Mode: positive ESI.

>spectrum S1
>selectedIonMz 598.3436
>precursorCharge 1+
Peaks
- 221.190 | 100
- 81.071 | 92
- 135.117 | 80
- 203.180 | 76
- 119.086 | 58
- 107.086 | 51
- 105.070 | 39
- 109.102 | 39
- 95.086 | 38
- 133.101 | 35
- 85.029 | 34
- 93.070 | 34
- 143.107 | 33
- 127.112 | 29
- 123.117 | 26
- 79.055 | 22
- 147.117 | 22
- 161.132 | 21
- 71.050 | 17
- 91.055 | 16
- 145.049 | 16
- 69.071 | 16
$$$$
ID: Fragment formulas: 221.190 C15H25O+, 81.071 C6H9+. Ion C27H52NO13+, likely [M+NH4]+ of C27H48O13; structure open. Confidence 0.98. Collision energy 27.5.

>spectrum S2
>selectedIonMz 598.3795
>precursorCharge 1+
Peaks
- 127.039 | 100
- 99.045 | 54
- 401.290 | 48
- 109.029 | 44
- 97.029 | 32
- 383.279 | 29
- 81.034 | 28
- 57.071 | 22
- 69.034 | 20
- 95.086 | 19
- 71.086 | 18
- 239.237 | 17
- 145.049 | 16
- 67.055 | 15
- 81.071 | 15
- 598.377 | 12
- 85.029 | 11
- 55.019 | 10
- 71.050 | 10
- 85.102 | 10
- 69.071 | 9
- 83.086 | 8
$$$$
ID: Ion C28H56NO12+, likely [M+NH4]+ of C28H52O12; structure open. Confidence 0.99. Collision energy 27.5.

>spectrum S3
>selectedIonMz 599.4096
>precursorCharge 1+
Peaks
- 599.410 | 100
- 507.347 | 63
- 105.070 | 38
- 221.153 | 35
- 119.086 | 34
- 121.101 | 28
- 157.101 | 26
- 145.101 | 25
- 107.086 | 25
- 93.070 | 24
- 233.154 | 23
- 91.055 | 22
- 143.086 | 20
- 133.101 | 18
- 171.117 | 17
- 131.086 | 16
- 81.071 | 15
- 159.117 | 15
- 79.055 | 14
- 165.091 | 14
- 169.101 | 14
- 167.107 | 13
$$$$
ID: Composition C40H55O4+; not identified further. Class: Prenol lipids. Confidence 0.96. Collision energy 27.5.

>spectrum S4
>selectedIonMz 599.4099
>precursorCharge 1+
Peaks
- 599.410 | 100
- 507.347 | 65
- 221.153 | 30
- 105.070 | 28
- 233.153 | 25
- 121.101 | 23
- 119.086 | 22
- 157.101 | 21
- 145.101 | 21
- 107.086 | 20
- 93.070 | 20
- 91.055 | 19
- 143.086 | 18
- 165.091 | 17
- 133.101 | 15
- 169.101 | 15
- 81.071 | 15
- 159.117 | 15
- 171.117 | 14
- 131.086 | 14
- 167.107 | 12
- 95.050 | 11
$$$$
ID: Assigned ions: 507.347 C33H47O4+, 221.153 C14H21O2+, 105.070 C8H9+. Composition C40H55O4+; not identified further. Class: Prenol lipids. Confidence 0.96. Collision energy 27.5.

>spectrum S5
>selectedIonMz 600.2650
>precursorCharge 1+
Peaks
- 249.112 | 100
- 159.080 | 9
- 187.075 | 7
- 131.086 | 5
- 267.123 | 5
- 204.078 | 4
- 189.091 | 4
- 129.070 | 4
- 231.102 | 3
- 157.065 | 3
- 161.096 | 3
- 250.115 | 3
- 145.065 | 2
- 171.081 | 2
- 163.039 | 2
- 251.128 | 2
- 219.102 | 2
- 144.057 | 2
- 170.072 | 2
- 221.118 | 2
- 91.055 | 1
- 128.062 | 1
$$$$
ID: Ion C28H42NO13+, likely [M+NH4]+ of C28H38O13; structure open. Class: Lignan glycosides. Confidence 1.00. Collision energy 27.5.
Ranked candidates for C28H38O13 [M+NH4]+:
Lyoniresinol 9'-glucoside, COc1cc(C2c3c(cc(OC)c(O)c3OC)CC(CO)C2COC2OC(CO)C(O)C(O)C2O)cc(OC)c1O: 0.26
Lyoniresinol 9-glucoside, COc1cc(C2c3c(cc(OC)c(O)c3OC)CC(COC3OC(CO)C(O)C(O)C3O)C2CO)cc(OC)c1O: 0.07
other: 0.67

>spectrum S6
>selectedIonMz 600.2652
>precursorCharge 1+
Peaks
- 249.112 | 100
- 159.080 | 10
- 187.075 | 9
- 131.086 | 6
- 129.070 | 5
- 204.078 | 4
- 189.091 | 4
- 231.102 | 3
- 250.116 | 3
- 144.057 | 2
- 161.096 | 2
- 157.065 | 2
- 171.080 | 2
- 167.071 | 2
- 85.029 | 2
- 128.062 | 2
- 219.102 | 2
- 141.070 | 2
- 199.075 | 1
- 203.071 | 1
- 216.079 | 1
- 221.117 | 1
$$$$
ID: Main product ions: 249.112 C14H17O4+, 187.075 C12H11O2+, 159.080 C11H11O+, 131.086 C10H11+. Ion C28H42NO13+, likely [M+NH4]+ of C28H38O13; structure open. Class: Lignan glycosides. Confidence 1.00. Collision energy 27.5.
Ranked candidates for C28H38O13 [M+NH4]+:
Lyoniresinol 9'-glucoside, COc1cc(C2c3c(cc(OC)c(O)c3OC)CC(CO)C2COC2OC(CO)C(O)C(O)C2O)cc(OC)c1O: 0.26
Lyoniresinol 9-glucoside, COc1cc(C2c3c(cc(OC)c(O)c3OC)CC(COC3OC(CO)C(O)C(O)C3O)C2CO)cc(OC)c1O: 0.07
other: 0.67

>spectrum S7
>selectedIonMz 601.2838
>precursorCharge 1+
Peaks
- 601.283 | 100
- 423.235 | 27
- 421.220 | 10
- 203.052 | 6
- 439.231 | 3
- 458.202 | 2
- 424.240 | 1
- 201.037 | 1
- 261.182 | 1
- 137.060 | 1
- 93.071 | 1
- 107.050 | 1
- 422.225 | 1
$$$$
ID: Ion C27H46NaO13+, likely [M+Na]+ of C27H46O13; structure open. Confidence 0.99. Collision energy 27.5.

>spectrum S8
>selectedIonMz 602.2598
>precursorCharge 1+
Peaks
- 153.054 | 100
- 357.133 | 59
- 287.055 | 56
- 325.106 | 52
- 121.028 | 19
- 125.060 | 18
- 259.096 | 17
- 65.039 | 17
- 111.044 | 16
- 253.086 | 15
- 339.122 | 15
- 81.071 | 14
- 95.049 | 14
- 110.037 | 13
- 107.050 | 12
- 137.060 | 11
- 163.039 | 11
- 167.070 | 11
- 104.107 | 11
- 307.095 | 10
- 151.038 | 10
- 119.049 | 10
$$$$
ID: Peaks explained: 287.055 C15H11O6+, 153.054 C8H9O3+, 125.060 C7H9O2+, 121.028 C7H5O2+, 111.044 C6H7O2+, 65.039 C5H5+. Ion C31H40NO11+, likely [M+NH4]+ of C31H36O11; structure open. Confidence 0.93. Collision energy 27.5.
Ranked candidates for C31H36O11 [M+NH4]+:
buddlenol B, COc1cc(C(O)C(CO)Oc2c(OC)cc(C3Oc4c(OC)cc(C=CCO)cc4C3CO)cc2OC)ccc1O: 0.18
COC1=CC2(C=C(OC)C1=O)C(CO)C(c1ccc(O)c(OC)c1)OC2C(CO)Oc1ccc(C=CCO)cc1OC: 0.04
Hedyotol C, COc1cc(C(O)C(CO)Oc2c(OC)cc(C3OCC4C(c5ccc(O)c(OC)c5)OCC34)cc2OC)ccc1O: 0.04
other: 0.74

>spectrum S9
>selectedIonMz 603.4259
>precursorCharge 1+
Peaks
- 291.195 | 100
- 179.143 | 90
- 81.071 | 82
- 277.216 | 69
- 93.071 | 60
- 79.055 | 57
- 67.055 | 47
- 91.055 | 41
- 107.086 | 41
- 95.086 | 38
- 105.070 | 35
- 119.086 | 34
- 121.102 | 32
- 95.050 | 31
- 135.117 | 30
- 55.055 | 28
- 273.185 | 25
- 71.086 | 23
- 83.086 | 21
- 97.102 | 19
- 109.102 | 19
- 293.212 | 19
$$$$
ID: Composition C36H59O7+; not identified further. Confidence 0.96. Collision energy 27.5.

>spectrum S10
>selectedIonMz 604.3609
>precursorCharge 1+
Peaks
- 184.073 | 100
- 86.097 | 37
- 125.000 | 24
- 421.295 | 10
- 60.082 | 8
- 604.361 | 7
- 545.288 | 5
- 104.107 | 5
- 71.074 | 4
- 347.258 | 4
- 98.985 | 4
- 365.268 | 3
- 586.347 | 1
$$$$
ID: Fragment formulas: 421.295 C25H41O5+, 184.073 C5H15NO4P+, 125.000 C2H6O4P+, 104.107 C5H14NO+, 86.097 C5H12N+, 60.082 C3H10N+. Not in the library, but it fragments like LPC 20:3 offset by +58.0055 = +C2H2O2. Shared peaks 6, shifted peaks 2. That gives C30H54NO9P ([M+H]+). Treat the relationship as a lead only. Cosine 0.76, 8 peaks. Collision energy 27.5.

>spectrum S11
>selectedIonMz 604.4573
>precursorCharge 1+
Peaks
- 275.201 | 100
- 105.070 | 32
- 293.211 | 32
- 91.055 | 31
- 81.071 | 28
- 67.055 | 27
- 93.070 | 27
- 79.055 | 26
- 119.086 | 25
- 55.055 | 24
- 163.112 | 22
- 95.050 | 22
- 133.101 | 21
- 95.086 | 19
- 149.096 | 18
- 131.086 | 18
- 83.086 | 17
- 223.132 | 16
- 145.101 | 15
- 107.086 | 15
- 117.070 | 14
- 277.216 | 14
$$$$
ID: Fragment formulas: 275.201 C18H27O2+, 105.070 C8H9+. Ion C36H62NO6+, likely [M+NH4]+ of C36H58O6; structure open. Confidence 0.91. Collision energy 27.5.

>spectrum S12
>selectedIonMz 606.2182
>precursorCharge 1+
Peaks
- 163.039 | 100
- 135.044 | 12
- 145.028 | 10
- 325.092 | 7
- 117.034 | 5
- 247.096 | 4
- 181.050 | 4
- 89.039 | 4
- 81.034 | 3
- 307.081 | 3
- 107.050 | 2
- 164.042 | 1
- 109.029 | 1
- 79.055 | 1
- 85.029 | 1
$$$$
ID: Composition C29H36NO13+; not identified further. Confidence 0.99. Collision energy 27.5.

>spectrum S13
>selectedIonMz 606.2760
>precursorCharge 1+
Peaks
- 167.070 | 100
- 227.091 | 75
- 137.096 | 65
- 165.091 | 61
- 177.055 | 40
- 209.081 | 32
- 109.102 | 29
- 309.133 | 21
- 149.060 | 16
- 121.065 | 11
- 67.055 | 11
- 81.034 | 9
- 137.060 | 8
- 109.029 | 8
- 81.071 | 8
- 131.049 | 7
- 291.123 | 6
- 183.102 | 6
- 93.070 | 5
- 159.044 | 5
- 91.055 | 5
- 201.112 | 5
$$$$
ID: Ion C27H44NO14+, likely [M+NH4]+ of C27H40O14; structure open. Class: Prenol lipids. Confidence 0.84. Collision energy 27.5.

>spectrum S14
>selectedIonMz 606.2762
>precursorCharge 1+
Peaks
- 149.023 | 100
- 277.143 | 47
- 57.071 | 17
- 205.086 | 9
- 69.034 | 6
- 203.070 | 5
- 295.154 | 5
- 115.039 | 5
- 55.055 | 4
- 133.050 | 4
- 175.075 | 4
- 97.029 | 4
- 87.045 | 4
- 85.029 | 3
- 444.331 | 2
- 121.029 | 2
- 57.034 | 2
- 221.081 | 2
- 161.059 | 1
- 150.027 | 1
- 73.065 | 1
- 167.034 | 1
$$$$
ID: Fragments: 277.143 C16H21O4+, 205.086 C12H13O3+, 203.070 C12H11O3+, 149.023 C8H5O3+, 69.034 C4H5O+, 57.071 C4H9+. Ion C27H44NO14+, likely [M+NH4]+ of C27H40O14; structure open. Confidence 0.98. Collision energy 27.5.

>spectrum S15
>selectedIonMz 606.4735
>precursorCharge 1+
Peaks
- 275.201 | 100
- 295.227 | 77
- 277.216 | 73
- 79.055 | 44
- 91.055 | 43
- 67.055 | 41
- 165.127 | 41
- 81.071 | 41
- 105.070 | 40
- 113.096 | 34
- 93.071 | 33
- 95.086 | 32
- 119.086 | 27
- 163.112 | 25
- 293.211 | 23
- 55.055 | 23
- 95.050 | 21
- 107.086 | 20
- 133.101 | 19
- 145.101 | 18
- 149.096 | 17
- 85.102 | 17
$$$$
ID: Fragments: 295.227 C18H31O3+, 275.201 C18H27O2+. Composition C36H64NO6+; not identified further. Confidence 0.96. Collision energy 27.5.

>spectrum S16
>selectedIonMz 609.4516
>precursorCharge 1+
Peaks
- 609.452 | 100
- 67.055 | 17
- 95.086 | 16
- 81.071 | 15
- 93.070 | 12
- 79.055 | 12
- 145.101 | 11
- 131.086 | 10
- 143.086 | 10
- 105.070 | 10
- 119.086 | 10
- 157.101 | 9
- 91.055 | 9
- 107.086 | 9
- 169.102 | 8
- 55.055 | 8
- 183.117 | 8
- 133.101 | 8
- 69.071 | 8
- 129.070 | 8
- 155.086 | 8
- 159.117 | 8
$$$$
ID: Fragment formulas: 95.086 C7H11+, 93.070 C7H9+, 81.071 C6H9+, 67.055 C5H7+. Composition C39H61O5+; not identified further. Confidence 0.95. Collision energy 27.5.

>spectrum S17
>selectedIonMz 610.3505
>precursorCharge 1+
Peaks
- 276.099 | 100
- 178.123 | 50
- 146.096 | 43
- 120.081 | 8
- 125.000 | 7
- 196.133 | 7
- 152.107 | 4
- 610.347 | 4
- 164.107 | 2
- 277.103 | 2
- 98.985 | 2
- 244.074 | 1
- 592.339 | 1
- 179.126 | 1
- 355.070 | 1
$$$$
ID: Fragment formulas: 276.099 C11H19NO5P+, 178.123 C11H16NO+, 146.096 C10H12N+, 120.081 C8H10N+. Formula C32H52NO8P ([M+H]+), rings plus double bonds: 8. No structure assigned. Collision energy 27.5.

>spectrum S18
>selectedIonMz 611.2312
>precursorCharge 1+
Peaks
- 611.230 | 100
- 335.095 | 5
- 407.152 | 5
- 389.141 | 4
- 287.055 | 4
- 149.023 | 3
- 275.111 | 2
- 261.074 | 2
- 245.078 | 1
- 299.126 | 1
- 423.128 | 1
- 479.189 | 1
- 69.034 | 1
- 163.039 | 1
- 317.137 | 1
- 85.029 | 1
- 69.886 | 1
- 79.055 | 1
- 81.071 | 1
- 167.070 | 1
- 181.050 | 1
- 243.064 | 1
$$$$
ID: Peaks explained: 407.152 C15H28NaO11+, 335.095 C11H20NaO10+, 287.055 C15H11O6+. Ion C27H40NaO14+, likely [M+Na]+ of C27H40O14; structure open. Confidence 0.97. Collision energy 27.5.

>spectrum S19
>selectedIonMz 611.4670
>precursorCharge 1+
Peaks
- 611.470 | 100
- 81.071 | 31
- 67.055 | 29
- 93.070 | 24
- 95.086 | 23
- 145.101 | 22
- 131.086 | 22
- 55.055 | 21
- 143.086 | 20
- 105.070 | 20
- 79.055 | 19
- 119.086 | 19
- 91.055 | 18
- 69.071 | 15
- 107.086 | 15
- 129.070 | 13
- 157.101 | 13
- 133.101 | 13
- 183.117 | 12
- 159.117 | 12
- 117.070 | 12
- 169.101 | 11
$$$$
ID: Composition C39H63O5+; not identified further. Confidence 0.99. Collision energy 27.5.

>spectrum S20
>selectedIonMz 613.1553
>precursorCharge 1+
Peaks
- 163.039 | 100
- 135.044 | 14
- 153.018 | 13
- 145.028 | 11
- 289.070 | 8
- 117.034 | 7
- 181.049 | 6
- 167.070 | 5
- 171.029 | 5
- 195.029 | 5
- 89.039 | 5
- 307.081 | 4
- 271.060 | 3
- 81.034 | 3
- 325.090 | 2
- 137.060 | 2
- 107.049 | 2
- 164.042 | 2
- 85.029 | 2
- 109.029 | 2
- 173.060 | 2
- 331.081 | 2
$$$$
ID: Composition C30H29O14+; not identified further. Confidence 0.98. Collision energy 27.5.

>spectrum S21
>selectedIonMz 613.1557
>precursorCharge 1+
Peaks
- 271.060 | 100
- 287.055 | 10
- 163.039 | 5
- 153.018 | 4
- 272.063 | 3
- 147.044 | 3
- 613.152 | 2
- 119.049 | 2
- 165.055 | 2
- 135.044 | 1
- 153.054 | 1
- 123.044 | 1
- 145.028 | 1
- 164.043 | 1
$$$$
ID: Ion formula probably C30H29O14+. Confidence 0.80. Collision energy 27.5.

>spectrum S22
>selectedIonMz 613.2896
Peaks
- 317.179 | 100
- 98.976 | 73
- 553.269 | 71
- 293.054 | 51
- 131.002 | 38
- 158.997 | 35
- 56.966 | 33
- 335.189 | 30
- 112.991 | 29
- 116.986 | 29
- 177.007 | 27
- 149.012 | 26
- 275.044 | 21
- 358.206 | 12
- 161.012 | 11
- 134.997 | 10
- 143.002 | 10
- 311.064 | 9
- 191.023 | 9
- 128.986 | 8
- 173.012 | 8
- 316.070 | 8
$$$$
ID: Unassigned. Collision energy 27.5.

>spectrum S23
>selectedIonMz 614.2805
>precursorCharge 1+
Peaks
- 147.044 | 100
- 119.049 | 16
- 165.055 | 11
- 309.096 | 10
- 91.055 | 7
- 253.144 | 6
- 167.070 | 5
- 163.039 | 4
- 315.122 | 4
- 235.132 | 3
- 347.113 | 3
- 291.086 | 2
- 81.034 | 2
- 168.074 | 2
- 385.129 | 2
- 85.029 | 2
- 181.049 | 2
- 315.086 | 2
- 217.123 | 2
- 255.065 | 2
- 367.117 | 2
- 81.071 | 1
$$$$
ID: Peaks explained: 165.055 C9H9O3+, 147.044 C9H7O2+, 119.049 C8H7O+, 91.055 C7H7+. Ion C29H44NO13+, likely [M+NH4]+ of C29H40O13; structure open. Confidence 0.99. Collision energy 27.5.

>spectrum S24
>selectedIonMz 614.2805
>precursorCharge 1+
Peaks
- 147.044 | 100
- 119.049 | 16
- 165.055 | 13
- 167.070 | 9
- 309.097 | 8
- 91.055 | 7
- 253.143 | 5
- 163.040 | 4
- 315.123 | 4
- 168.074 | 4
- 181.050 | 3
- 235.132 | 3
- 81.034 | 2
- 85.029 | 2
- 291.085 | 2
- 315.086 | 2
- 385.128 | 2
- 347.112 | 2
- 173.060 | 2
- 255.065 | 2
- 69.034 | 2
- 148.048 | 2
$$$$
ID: Ion C29H44NO13+, likely [M+NH4]+ of C29H40O13; structure open. Confidence 0.99. Collision energy 27.5.

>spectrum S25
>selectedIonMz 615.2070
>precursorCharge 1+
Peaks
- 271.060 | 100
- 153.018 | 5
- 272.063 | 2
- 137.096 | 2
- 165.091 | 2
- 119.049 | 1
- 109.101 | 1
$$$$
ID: Fragment formulas: 271.060 C15H11O5+, 153.018 C7H5O4+. Composition C31H35O13+; not identified further. Confidence 0.99. Collision energy 27.5.
